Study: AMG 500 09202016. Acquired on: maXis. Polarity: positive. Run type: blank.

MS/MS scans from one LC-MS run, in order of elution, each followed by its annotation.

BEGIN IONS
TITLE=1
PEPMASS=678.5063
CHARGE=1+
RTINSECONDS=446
85.1033 5
95.0865 6
97.0649 3
97.0998 3
115.0659 3
117.0920 7
184.0746 8 C12H10NO+
239.2307 3
260.0223 3
268.2639 5 C17H34NO+
269.2656 2
278.2993 3
282.2793 12 C18H36NO+
300.2858 3
306.0953 2
309.2803 3
310.2827 3
313.2765 2
375.4386 2
387.2336 3
387.3996 3
423.3687 4
458.3022 3
500.4306 3
527.1920 3
537.4895 100 C34H65O4+
537.5782 2
538.4935 33
539.4948 5
540.4589 2
631.4104 3
660.6242 3
675.4709 3
675.5014 2
676.5233 4
678.5161 4
END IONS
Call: Ion formula C36H73NO8P+; adduct and structure open. Likely class: Glycerophospholipids. (p = 0.99)

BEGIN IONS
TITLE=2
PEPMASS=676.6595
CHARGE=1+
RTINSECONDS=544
79.0535 2
81.0679 2
107.0843 3
117.0910 3
147.1158 2
149.1444 2
211.1996 3
250.2572 5
252.2704 12
253.2617 2
262.2509 2
263.3189 3
264.2270 2
264.2699 100 C18H34N+
265.2725 15
278.2883 7
282.2775 20 C18H36NO+
283.2754 3
292.3004 9 C20H38N+
293.3072 2
310.3257 2
311.2979 3
628.6354 2
632.6321 5 C42H82NO2+ (C2H4O lost)
640.6329 8
641.6418 4
642.4973 2
643.6462 2
644.6406 14
645.6331 5
658.6501 53 C44H84NO2+ (H2O lost)
659.6494 17
660.6581 7
662.6480 26 C43H84NO3+ (CH2 lost)
663.6450 3
676.6515 2 C44H86NO3+ precursor
END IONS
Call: Head-group and chain ions give ceramide: Cer 18:1;O2/26:1, C44H85NO3, [M+H]+.

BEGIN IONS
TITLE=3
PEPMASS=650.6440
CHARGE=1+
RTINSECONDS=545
82.0656 3
87.0473 2
109.1048 3
111.1185 2
117.0891 4
117.9798 2
130.0673 2
135.1198 2
147.1217 2
149.1283 2
157.1024 2
233.1783 2
252.2382 2
252.2664 10
263.2627 2
264.2703 100
265.2718 23
268.2938 3
278.2882 6
282.2770 17 C18H36NO+
283.2820 3
284.2954 2
292.3033 2
368.3909 2
429.2850 2
603.6412 2
614.6258 10 C42H80NO+ (2 H2O lost)
615.6262 8
631.6110 2
632.6367 48 C42H82NO2+ (H2O lost)
633.6426 21
634.6514 7
635.6629 2
646.6453 2
647.4451 4
648.4354 4
END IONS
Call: [M+H]+ of Cer 18:1;O2/24:0, C42H83NO3 (rule-based lipid annotation).

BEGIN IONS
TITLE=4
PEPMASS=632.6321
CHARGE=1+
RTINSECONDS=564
85.1021 2
98.9862 6
110.0986 3
116.9948 2
123.1163 2
137.0604 3
158.1001 3
177.1630 2
236.2325 2
250.2626 7
252.2705 5
264.2704 100
265.2767 28
266.2786 4
267.1508 3
270.2797 4
280.9379 2
282.2787 14 C18H36NO+
282.8920 2
283.2879 6
286.3012 2
306.2751 2
321.3314 4
322.3270 3
365.2006 2
424.4120 2
474.4851 2
587.1866 2
602.6106 3
614.6229 6 C42H80NO+ (H2O lost)
615.6345 5
616.6260 3
629.3913 2
629.6146 8
630.6055 2
632.6360 56 C42H82NO2+ precursor
END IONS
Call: The ion is best explained as C42H82NO2+.

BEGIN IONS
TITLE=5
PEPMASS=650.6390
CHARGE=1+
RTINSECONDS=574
95.0501 2
211.2031 1
225.2357 1
236.2345 11
237.2298 1
250.2504 3
252.2683 8 C17H34N+
253.2691 1
264.2672 100 C18H34N+
265.2696 15
266.2737 3
272.1347 1
282.2777 10 C18H36NO+
283.2865 2
368.3819 2
369.3888 1
602.6436 3
614.6154 10
615.6295 3
616.6351 2
629.5804 1
632.6292 68 C42H82NO2+ (H2O lost)
633.6359 28
634.6334 5
647.4452 2
END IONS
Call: Ion C42H84NO3+, likely [M+H]+ of C42H83NO3; structure open. Likely class: Sphingolipids. (p = 0.95)
